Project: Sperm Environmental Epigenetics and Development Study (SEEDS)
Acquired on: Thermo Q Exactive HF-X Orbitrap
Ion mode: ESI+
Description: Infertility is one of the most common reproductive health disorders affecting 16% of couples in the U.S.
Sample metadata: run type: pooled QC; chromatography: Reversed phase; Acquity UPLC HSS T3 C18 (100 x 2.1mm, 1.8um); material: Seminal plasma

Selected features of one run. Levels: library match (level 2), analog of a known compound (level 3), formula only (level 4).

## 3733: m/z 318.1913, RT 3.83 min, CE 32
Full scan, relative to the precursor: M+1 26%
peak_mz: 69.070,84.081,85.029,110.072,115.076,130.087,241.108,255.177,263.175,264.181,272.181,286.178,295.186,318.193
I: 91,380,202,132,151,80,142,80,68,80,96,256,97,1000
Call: Lipid: CAR 8:1;O2 (C15H27NO6, [M+H]+). Only the carbons, unsaturation and extra oxygens of the chain are known.
Peak formulas, by exact mass: 69.070 C5H9+ | 84.081 C5H10N+ | 85.029 C4H5O2+ | 115.076 C6H11O2+ | 130.087 C6H12NO2+ (C9H16O4 lost) | 241.108 C12H17O5+ (C3H11NO lost) | 264.181 C12H26NO5+ (C3H2O lost) | 318.193 C15H28NO6+ precursor

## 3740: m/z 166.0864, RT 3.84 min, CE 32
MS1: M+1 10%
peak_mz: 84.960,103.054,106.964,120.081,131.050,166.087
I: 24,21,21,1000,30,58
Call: Level 2: Phenylalanine | C9H11NO2 | [M+H]+ | NC(Cc1ccccc1)C(=O)O. Class: Organic acids and derivatives > Carboxylic acids and derivatives.
Peak formulas, by exact mass: 103.054 C8H7+ (CH5NO2 lost) | 120.081 C8H10N+ (CH2O2 lost) | 131.050 C9H7O+ (H2O + NH3 lost) | 166.087 C9H12NO2+ precursor

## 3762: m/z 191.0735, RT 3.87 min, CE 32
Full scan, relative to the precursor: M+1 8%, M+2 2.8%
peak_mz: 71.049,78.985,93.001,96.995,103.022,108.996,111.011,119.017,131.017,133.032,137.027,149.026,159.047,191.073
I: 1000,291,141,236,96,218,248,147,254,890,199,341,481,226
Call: Precursor ion composition C8H15O3S+; no structure assigned.
Peak formulas, by exact mass: 71.049 C4H7O+ (C4H8O2S lost) | 78.985 CH3O2S+ (C7H12O lost) | 93.001 C2H5O2S+ (C6H10O lost) | 96.995 CH5O3S+ (C7H10 lost) | 103.022 C4H7OS+ (C4H8O2 lost) | 108.996 C2H5O3S+ (C6H10 lost) | 111.011 C2H7O3S+ (C6H8 lost) | 119.017 C4H7O2S+ (C4H8O lost) | 131.017 C5H7O2S+ (C3H8O lost) | 133.032 C5H9O2S+ (C3H6O lost) | 137.027 C4H9O3S+ (C4H6 lost) | 149.026 C5H9O3S+ (C3H6 lost) | 159.047 C7H11O2S+ (CH4O lost) | 191.073 C8H15O3S+ precursor

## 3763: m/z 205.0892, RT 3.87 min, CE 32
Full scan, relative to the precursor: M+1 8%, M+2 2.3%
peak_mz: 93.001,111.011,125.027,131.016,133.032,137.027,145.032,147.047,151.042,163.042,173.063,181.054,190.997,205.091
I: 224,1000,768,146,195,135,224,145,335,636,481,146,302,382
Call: Formula only (level 4): ion C9H17O3S+; adduct uncertain.
Peak formulas, by exact mass: 93.001 C2H5O2S+ (C7H12O lost) | 111.011 C2H7O3S+ (C7H10 lost) | 125.027 C3H9O3S+ (C6H8 lost) | 131.016 C5H7O2S+ (C4H10O lost) | 133.032 C5H9O2S+ (C4H8O lost) | 137.027 C4H9O3S+ (C5H8 lost) | 145.032 C6H9O2S+ (C3H8O lost) | 147.047 C6H11O2S+ (C3H6O lost) | 151.042 C5H11O3S+ (C4H6 lost) | 163.042 C6H11O3S+ (C3H6 lost) | 173.063 C8H13O2S+ (CH4O lost) | 205.091 C9H17O3S+ precursor

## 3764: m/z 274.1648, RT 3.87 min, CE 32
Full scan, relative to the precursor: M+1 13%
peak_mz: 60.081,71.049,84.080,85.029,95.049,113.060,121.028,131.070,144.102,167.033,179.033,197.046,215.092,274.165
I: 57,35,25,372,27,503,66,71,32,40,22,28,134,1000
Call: Fragments are those of a acylcarnitine. Mass fits CAR 6:1;O, C13H23NO5, as [M+H]+.
Peak formulas, by exact mass: 60.081 C3H10N+ | 71.049 C4H7O+ | 84.080 C5H10N+ (C8H14O5 lost) | 85.029 C4H5O2+ (C9H19NO3 lost) | 95.049 C6H7O+ (C7H17NO4 lost) | 113.060 C6H9O2+ (C7H15NO3 lost) | 121.028 C7H5O2+ (C6H19NO3 lost) | 131.070 C6H11O3+ (C7H13NO2 lost) | 144.102 C7H14NO2+ (C6H10O3 lost) | 215.092 C10H15O5+ (C3H9N lost) | 274.165 C13H24NO5+ precursor

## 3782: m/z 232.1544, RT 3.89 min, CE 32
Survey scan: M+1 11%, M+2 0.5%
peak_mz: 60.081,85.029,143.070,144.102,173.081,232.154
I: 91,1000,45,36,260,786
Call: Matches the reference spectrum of CAR 4:0: C11H22NO4, ion [M]+. The spectrum gives chain length, not branching or attachment site.
Peak formulas, by exact mass: 60.081 C3H10N+ (C8H12O4 lost) | 85.029 C4H5O2+ (C7H17NO2 lost) | 144.102 C7H14NO2+ (C4H8O2 lost) | 173.081 C8H13O4+ (C3H9N lost) | 232.154 C11H22NO4+ precursor

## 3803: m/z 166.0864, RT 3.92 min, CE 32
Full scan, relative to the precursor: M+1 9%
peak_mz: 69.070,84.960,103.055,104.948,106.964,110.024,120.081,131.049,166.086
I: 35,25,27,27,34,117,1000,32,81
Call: Putatively Phenylalanine (C9H11NO2, [M+H]+): NC(Cc1ccccc1)C(=O)O A positional isomer or stereoisomer could give the same spectrum. (Carboxylic acids and derivatives).
Peak formulas, by exact mass: 103.055 C8H7+ (CH5NO2 lost) | 120.081 C8H10N+ (CH2O2 lost) | 131.049 C9H7O+ (H2O + NH3 lost) | 166.086 C9H12NO2+ precursor

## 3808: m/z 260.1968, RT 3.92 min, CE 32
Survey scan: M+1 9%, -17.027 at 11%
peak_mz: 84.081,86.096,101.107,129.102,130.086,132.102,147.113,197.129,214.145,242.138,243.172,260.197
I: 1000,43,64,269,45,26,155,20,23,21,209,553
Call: [M+H]+, C12H25N3O3, CC(C)CC(NC(=O)C(N)CCCCN)C(=O)O, H-Lys-Leu-OH [level 2] The isomer Lysyl-Isoleucine (CCC(C)C(NC(=O)C(N)CCCCN)C(=O)O) fits about as well.
Peak formulas, by exact mass: 84.081 C5H10N+ (C7H16N2O3 lost) | 86.096 C5H12N+ (C7H14N2O3 lost) | 101.107 C5H13N2+ (C7H13NO3 lost) | 129.102 C6H13N2O+ (C6H13NO2 lost) | 130.086 C6H12NO2+ (C6H14N2O lost) | 132.102 C6H14NO2+ (C6H12N2O lost) | 147.113 C6H15N2O2+ (C6H11NO lost) | 260.197 C12H26N3O3+ precursor

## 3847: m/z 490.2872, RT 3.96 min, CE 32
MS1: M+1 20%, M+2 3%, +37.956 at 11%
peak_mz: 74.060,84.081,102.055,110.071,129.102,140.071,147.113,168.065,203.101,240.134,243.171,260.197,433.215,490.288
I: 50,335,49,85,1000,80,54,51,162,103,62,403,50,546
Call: Ion C21H40N5O8+, likely [M+H]+ of C21H39N5O8; structure open.
Structure candidates for C21H39N5O8 [M+H]+, most likely first: 10% CC(C)CC(NC(=O)C(CCCCN)NC(=O)C(CCC(=O)O)NC(=O)C(N)C(C)O)C(=O)O (in silico) | 3% CCC(C)C(NC(=O)C(CCCCN)NC(=O)C(CCC(=O)O)NC(=O)C(N)C(C)O)C(=O)O (in silico) | 87% not listed
Peak formulas, by exact mass: 74.060 C3H8NO+ | 84.081 C5H10N+ | 102.055 C4H8NO2+ | 110.071 C5H8N3+ | 129.102 C6H13N2O+ | 140.071 C7H10NO2+ | 147.113 C6H15N2O2+ | 240.134 C11H18N3O3+ | 243.171 C12H23N2O3+ | 260.197 C12H26N3O3+ | 490.288 C21H40N5O8+ precursor

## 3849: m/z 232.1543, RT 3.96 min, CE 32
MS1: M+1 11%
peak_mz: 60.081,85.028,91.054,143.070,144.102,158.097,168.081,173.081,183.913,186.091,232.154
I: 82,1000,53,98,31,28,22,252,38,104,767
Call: C11H22NO4, seen as [M]+: CAR 4:0.
Peak formulas, by exact mass: 60.081 C3H10N+ (C8H12O4 lost) | 85.028 C4H5O2+ (C7H17NO2 lost) | 144.102 C7H14NO2+ (C4H8O2 lost) | 173.081 C8H13O4+ (C3H9N lost) | 232.154 C11H22NO4+ precursor

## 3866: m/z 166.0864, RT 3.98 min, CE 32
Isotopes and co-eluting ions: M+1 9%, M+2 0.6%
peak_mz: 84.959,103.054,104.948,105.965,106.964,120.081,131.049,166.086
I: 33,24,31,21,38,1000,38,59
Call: Composition C9H12NO2+; not identified further. Possibly formed in the source.
Peak formulas, by exact mass: 120.081 C8H10N+ (CH2O2 lost) | 166.086 C9H12NO2+ precursor

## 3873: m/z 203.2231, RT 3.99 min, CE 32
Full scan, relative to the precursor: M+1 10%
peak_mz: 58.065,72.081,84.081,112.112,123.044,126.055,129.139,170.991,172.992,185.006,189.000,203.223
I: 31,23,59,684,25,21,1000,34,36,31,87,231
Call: [M+H]+, C10H26N4, NCCCNCCCCNCCCN, Spermine [level 2].
Peak formulas, by exact mass: 58.065 C3H8N+ (C7H19N3 lost) | 72.081 C4H10N+ (C6H17N3 lost) | 84.081 C5H10N+ (C5H17N3 lost) | 129.139 C7H17N2+ (piece *CCCCNCCCN) | 203.223 C10H27N4+ precursor

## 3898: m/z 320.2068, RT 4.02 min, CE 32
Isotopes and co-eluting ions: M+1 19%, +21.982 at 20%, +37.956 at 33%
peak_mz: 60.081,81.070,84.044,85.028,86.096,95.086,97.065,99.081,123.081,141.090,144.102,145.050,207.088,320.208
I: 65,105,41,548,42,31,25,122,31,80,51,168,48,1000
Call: acylcarnitine; CAR 8:0;O2; C15H29NO6; [M+H]+.
Peak formulas, by exact mass: 60.081 C3H10N+ | 81.070 C6H9+ | 84.044 C4H6NO+ | 85.028 C4H5O2+ | 86.096 C5H12N+ | 95.086 C7H11+ | 97.065 C6H9O+ | 99.081 C6H11O+ | 123.081 C8H11O+ (C7H19NO5 lost) | 144.102 C7H14NO2+ (C8H16O4 lost) | 145.050 C6H9O4+ (C9H21NO2 lost) | 320.208 C15H30NO6+ precursor

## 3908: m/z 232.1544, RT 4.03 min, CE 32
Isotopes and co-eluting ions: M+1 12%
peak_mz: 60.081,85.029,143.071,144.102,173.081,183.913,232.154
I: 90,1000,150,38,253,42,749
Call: CAR 4:0, C11H22NO4, [M]+ (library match).
Peak formulas, by exact mass: 60.081 C3H10N+ (C8H12O4 lost) | 85.029 C4H5O2+ (C7H17NO2 lost) | 144.102 C7H14NO2+ (C4H8O2 lost) | 173.081 C8H13O4+ (C3H9N lost) | 232.154 C11H22NO4+ precursor

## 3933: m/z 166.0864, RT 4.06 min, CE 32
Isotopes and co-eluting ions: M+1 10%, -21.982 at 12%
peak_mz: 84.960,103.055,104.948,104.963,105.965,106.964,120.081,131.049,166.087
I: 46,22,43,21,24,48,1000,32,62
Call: Putatively Phenylalanine (C9H11NO2, [M+H]+): NC(Cc1ccccc1)C(=O)O.
Peak formulas, by exact mass: 103.055 C8H7+ (CH5NO2 lost) | 120.081 C8H10N+ (CH2O2 lost) | 131.049 C9H7O+ (H2O + NH3 lost) | 166.087 C9H12NO2+ precursor

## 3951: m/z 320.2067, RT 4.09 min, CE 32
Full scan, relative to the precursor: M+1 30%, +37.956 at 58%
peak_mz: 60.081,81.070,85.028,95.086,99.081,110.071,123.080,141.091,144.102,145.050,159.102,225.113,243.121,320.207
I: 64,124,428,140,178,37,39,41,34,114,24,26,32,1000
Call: Fragments are those of a acylcarnitine. Mass fits CAR 8:0;O2, C15H29NO6, as [M+H]+. The places of the oxygens and of any double bond are not determined.
Peak formulas, by exact mass: 60.081 C3H10N+ | 81.070 C6H9+ | 85.028 C4H5O2+ | 95.086 C7H11+ | 99.081 C6H11O+ | 123.080 C8H11O+ (C7H19NO5 lost) | 141.091 C8H13O2+ (C7H17NO4 lost) | 144.102 C7H14NO2+ (C8H16O4 lost) | 145.050 C6H9O4+ (C9H21NO2 lost) | 159.102 C8H15O3+ (C7H15NO3 lost) | 225.113 C12H17O4+ (C3H13NO2 lost) | 320.207 C15H30NO6+ precursor

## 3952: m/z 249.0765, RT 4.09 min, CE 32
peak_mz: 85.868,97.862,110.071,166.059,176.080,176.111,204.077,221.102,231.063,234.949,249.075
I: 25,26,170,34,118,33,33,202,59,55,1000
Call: Unassigned.

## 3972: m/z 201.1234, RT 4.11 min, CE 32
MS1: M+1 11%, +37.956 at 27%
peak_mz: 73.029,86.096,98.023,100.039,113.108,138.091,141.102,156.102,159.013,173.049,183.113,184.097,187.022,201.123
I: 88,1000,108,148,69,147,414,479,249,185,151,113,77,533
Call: Tentative composition C9H17N2O3+.
Peak formulas, by exact mass: 73.029 C3H5O2+ (C6H12N2O lost) | 86.096 C5H12N+ (C4H5NO3 lost) | 98.023 C4H4NO2+ (C5H13NO lost) | 100.039 C4H6NO2+ (C5H11NO lost) | 113.108 C6H13N2+ (C3H4O3 lost) | 138.091 C8H12NO+ (CH5NO2 lost) | 141.102 C7H13N2O+ (C2H4O2 lost) | 156.102 C8H14NO2+ (CH3NO lost) | 183.113 C9H15N2O2+ (H2O lost) | 184.097 C9H14NO3+ (NH3 lost) | 201.123 C9H17N2O3+ precursor

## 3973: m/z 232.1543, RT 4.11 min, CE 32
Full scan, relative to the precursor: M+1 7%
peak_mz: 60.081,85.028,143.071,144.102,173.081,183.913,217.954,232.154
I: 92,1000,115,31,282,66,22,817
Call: Lipid CAR 4:0 (C11H22NO4, [M]+), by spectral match.
Peak formulas, by exact mass: 60.081 C3H10N+ (C8H12O4 lost) | 85.028 C4H5O2+ (C7H17NO2 lost) | 144.102 C7H14NO2+ (C4H8O2 lost) | 173.081 C8H13O4+ (C3H9N lost) | 232.154 C11H22NO4+ precursor

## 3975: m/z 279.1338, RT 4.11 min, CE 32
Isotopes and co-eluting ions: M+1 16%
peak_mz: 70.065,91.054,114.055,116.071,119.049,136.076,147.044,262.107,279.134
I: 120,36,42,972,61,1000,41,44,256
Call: Level 2: tyrosyl-proline | C14H18N2O4 | [M+H]+ | C1(C(=O)O)CCCN1C(=O)C(N)Cc1ccc(O)cc1. Belongs to Organic acids and derivatives / Carboxylic acids and derivatives.
Peak formulas, by exact mass: 70.065 C4H8N+ pyrrolinium (proline/pyrrolidine immonium) | 91.054 C7H7+ benzyl/tropylium | 114.055 C5H8NO2+ (piece *N1CCCC1C(=O)O) | 116.071 C5H10NO2+ (piece *N1CCCC1C(=O)O) | 119.049 C8H7O+ (C6H12N2O3 lost) | 136.076 C8H10NO+ tyrosine immonium | 147.044 C9H7O2+ (C5H12N2O2 lost) | 262.107 C14H16NO4+ (NH3 lost) | 279.134 C14H19N2O4+ precursor

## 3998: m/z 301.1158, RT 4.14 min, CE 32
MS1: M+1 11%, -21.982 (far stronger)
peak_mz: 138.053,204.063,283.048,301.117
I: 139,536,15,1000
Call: Ion C14H18N2NaO4+, likely [M+Na]+ of C14H18N2O4; structure open. Likely class: Carboxylic acids and derivatives.
Structure candidates for C14H18N2O4 [M+Na]+, most likely first: 11% tyrosyl-proline, NC(Cc1ccc(O)cc1)C(=O)N1CCCC1C(=O)O | 8% prolyltyrosine, O=C(O)C(Cc1ccc(O)cc1)NC(=O)C1CCCN1 | 81% not listed
Peak formulas, by exact mass: 138.053 C5H9NNaO2+ (C9H9NO2 lost) | 204.063 C9H11NNaO3+ (C5H7NO lost) | 301.117 C14H18N2NaO4+ precursor

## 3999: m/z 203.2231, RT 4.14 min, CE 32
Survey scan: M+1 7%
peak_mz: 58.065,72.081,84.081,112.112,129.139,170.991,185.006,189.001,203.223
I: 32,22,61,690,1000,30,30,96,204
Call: Putatively Spermine (C10H26N4, [M+H]+): NCCCNCCCCNCCCN. (Organonitrogen compounds).
Peak formulas, by exact mass: 58.065 C3H8N+ (C7H19N3 lost) | 72.081 C4H10N+ (C6H17N3 lost) | 84.081 C5H10N+ (C5H17N3 lost) | 129.139 C7H17N2+ (piece *CCCCNCCCN) | 203.223 C10H27N4+ precursor

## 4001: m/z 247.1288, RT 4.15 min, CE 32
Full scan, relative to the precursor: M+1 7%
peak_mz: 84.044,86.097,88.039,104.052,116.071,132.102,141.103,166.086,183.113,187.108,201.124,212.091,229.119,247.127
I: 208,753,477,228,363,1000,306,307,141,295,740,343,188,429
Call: Ion C10H19N2O5+, likely [M+H]+ of C10H18N2O5; structure open. Likely class: Carboxylic acids and derivatives.
Structure candidates for C10H18N2O5 [M+H]+, most likely first: 16% Asp-Ile, CCC(C)C(NC(=O)C(N)CC(=O)O)C(=O)O | 10% aspartylleucine, CC(C)CC(NC(=O)C(N)CC(=O)O)C(=O)O | 74% not listed
Peak formulas, by exact mass: 84.044 C4H6NO+ (C6H13NO4 lost) | 86.097 C5H12N+ (C5H7NO5 lost) | 88.039 C3H6NO2+ (C7H13NO3 lost) | 116.071 C5H10NO2+ (C5H9NO3 lost) | 132.102 C6H14NO2+ (C4H5NO3 lost) | 141.103 C7H13N2O+ (C3H6O4 lost) | 166.086 C9H12NO2+ (CH7NO3 lost) | 183.113 C9H15N2O2+ (CH2O2 + H2O lost) | 187.108 C8H15N2O3+ (C2H4O2 lost) | 201.124 C9H17N2O3+ (CH2O2 lost) | 212.091 C10H14NO4+ (H2O + NH3 lost) | 229.119 C10H17N2O4+ (H2O lost) | 247.127 C10H19N2O5+ precursor

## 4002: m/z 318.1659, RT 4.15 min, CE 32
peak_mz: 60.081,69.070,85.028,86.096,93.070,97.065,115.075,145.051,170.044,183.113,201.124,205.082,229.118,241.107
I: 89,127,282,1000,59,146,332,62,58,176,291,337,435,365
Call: Ion C13H24N3O6+, likely [M+H]+ of C13H23N3O6; structure open.
Structure candidates for C13H23N3O6 [M+H]+, most likely first: 30% Ile-Asp-Ala, CCC(C)C(N)C(=O)NC(CC(=O)O)C(=O)NC(C)C(=O)O | 8% Leu-Asp-Ala, CC(C)CC(N)C(=O)NC(CC(=O)O)C(=O)NC(C)C(=O)O | 62% not listed
Peak formulas, by exact mass: 60.081 C3H10N+ | 69.070 C5H9+ | 85.028 C4H5O2+ | 86.096 C5H12N+ | 93.070 C7H9+ | 97.065 C6H9O+ | 115.075 C6H11O2+ | 170.044 C7H8NO4+ (C6H16N2O2 lost) | 183.113 C9H15N2O2+ (C4H9NO4 lost) | 201.124 C9H17N2O3+ (C4H7NO3 lost) | 205.082 C7H13N2O5+ (C6H11NO lost) | 229.118 C10H17N2O4+ (C3H7NO2 lost) | 241.107 C12H17O5+ (CH7N3O lost)

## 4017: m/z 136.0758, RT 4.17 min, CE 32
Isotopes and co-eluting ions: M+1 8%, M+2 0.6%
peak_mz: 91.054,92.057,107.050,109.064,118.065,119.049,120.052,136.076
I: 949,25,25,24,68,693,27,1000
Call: Composition C8H10NO+; not identified further.
Peak formulas, by exact mass: 91.054 C7H7+ (CH3NO lost) | 118.065 C8H8N+ (H2O lost) | 119.049 C8H7O+ (NH3 lost) | 136.076 C8H10NO+ precursor

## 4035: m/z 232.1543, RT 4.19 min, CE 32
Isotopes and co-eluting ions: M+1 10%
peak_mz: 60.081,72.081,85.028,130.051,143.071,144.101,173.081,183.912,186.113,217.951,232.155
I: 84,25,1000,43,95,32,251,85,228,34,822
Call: [M+H]+ of CAR 4:0, C11H21NO4 (rule-based lipid annotation).
Peak formulas, by exact mass: 60.081 C3H10N+ (C8H12O4 lost) | 85.028 C4H5O2+ (C7H17NO2 lost) | 130.051 C5H8NO3+ (C6H14O lost) | 143.071 C7H11O3+ (C4H11NO lost) | 173.081 C8H13O4+ (C3H9N lost) | 186.113 C9H16NO3+ (C2H6O lost) | 232.155 C11H22NO4+ precursor

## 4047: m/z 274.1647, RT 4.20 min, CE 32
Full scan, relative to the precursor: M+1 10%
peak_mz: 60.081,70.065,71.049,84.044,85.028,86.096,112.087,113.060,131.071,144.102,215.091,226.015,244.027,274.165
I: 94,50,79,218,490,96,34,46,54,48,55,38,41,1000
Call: Lipid: CAR 6:1;O (C13H23NO5, [M+H]+). The places of the oxygens and of any double bond are not determined.
Peak formulas, by exact mass: 60.081 C3H10N+ | 70.065 C4H8N+ | 71.049 C4H7O+ | 84.044 C4H6NO+ (C9H18O4 lost) | 85.028 C4H5O2+ (C9H19NO3 lost) | 86.096 C5H12N+ (C8H12O5 lost) | 113.060 C6H9O2+ (C7H15NO3 lost) | 131.071 C6H11O3+ (C7H13NO2 lost) | 144.102 C7H14NO2+ (C6H10O3 lost) | 215.091 C10H15O5+ (C3H9N lost) | 274.165 C13H24NO5+ precursor

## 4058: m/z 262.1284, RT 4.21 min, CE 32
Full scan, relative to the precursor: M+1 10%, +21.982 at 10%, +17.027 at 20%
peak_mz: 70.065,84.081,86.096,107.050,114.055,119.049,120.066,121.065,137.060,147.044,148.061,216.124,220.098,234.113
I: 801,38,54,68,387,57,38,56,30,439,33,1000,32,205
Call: Ion C11H20NO6+, likely [M+H]+ of C11H19NO6; structure open.
Peak formulas, by exact mass: 70.065 C4H8N+ (C7H12O6 lost) | 86.096 C5H12N+ (C6H8O6 lost) | 107.050 C7H7O+ (C4H13NO5 lost) | 114.055 C5H8NO2+ (C6H12O4 lost) | 119.049 C8H7O+ (C3H13NO5 lost) | 121.065 C8H9O+ (C3H11NO5 lost) | 147.044 C9H7O2+ (C2H13NO4 lost) | 216.124 C10H18NO4+ (CH2O2 lost)

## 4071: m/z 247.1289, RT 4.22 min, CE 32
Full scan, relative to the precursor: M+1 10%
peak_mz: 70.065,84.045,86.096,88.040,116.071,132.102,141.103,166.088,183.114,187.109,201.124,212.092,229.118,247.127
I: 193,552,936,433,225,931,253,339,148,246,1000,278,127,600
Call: [M+H]+ of C10H18N2O5. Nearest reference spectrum aspartylleucine, C(C(=O)O)C(N)C(=O)NC(CC(C)C)C(=O)O; the fit is partial, so an isomer is as likely.
Peak formulas, by exact mass: 70.065 C4H8N+ (C6H11NO5 lost) | 84.045 C4H6NO+ (C6H13NO4 lost) | 86.096 C5H12N+ (C5H7NO5 lost) | 88.040 C3H6NO2+ (C7H13NO3 lost) | 116.071 C5H10NO2+ (C5H9NO3 lost) | 132.102 C6H14NO2+ (C4H5NO3 lost) | 141.103 C7H13N2O+ (C3H6O4 lost) | 183.114 C9H15N2O2+ (CH2O2 + H2O lost) | 187.109 C8H15N2O3+ (C2H4O2 lost) | 201.124 C9H17N2O3+ (CH2O2 lost) | 212.092 C10H14NO4+ (H2O + NH3 lost) | 229.118 C10H17N2O4+ (H2O lost) | 247.127 C10H19N2O5+ precursor

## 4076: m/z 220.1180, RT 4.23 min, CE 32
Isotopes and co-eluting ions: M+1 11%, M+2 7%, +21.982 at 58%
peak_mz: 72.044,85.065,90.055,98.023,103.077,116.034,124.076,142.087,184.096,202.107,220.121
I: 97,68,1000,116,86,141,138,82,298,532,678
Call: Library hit: pantothenic acid; C9H17NO5; [M+H]+; CC(C)(CO)C(O)C(=O)NCCC(=O)O.
Peak formulas, by exact mass: 72.044 C3H6NO+ (C6H12O4 lost) | 85.065 C5H9O+ (C4H9NO4 lost) | 90.055 C3H8NO2+ (C6H10O3 lost) | 98.023 C4H4NO2+ (C5H14O3 lost) | 116.034 C4H6NO3+ (piece *C(=O)NCCC(=O)O) | 124.076 C7H10NO+ (C2H8O4 lost) | 184.096 C9H14NO3+ (2 H2O lost) | 202.107 C9H16NO4+ (H2O lost)

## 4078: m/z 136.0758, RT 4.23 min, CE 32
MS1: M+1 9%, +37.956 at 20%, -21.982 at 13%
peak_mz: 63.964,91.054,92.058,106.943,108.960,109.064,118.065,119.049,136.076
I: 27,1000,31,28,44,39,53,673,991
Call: Composition C8H10NO+; not identified further.
Peak formulas, by exact mass: 91.054 C7H7+ (CH3NO lost) | 118.065 C8H8N+ (H2O lost) | 119.049 C8H7O+ (NH3 lost) | 136.076 C8H10NO+ precursor

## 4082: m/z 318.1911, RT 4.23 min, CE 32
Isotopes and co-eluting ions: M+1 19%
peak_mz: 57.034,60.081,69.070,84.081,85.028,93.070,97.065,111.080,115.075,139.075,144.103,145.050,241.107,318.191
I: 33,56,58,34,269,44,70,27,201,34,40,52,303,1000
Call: Lipid: CAR 8:1;O2 (C15H27NO6, [M+H]+).
Peak formulas, by exact mass: 57.034 C3H5O+ | 60.081 C3H10N+ | 69.070 C5H9+ | 84.081 C5H10N+ | 85.028 C4H5O2+ | 93.070 C7H9+ | 97.065 C6H9O+ | 111.080 C7H11O+ | 115.075 C6H11O2+ | 139.075 C8H11O2+ (C7H17NO4 lost) | 144.103 C7H14NO2+ (C8H14O4 lost) | 145.050 C6H9O4+ (C9H19NO2 lost) | 241.107 C12H17O5+ (C3H11NO lost) | 318.191 C15H28NO6+ precursor

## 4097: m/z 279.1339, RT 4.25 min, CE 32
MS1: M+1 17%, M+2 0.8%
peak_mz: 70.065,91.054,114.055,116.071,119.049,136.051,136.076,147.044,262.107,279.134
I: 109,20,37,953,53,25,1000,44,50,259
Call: Putatively tyrosyl-proline (C14H18N2O4, [M+H]+): NC(Cc1ccc(O)cc1)C(=O)N1CCCC1C(=O)O Regioisomers cannot be ruled out by MS2. Belongs to Organic acids and derivatives / Carboxylic acids and derivatives.
Peak formulas, by exact mass: 70.065 C4H8N+ pyrrolinium (proline/pyrrolidine immonium) | 91.054 C7H7+ benzyl/tropylium | 114.055 C5H8NO2+ (piece *N1CCCC1C(=O)O) | 116.071 C5H10NO2+ (piece *N1CCCC1C(=O)O) | 119.049 C8H7O+ (C6H12N2O3 lost) | 136.076 C8H10NO+ tyrosine immonium | 147.044 C9H7O2+ (C5H12N2O2 lost) | 279.134 C14H19N2O4+ precursor
